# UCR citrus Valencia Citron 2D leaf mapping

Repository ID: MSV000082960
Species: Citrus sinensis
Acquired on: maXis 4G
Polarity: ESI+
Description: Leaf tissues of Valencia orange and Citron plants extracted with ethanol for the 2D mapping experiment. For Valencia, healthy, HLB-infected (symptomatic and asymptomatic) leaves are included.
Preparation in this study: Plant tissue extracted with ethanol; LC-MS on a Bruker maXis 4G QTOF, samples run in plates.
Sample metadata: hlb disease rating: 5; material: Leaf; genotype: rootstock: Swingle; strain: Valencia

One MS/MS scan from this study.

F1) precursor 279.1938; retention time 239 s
117.066 (6)  123.115 (10) [C9H15+]  128.034 (4)
131.078 (4)  135.115 (5) [C10H15+]  145.103 (6)
159.113 (27)  178.171 (4)  187.072 (4)
189.053 (11)  191.176 (6)  201.163 (14) [C15H21+ loss of C2H6O3]
214.060 (7)  214.085 (6)  219.173 (100) [C15H23O+ loss of C2H4O2]
220.179 (9)  229.090 (6)  244.099 (7)
Annotation: The ion is C17H27O3+. (p = 0.96)
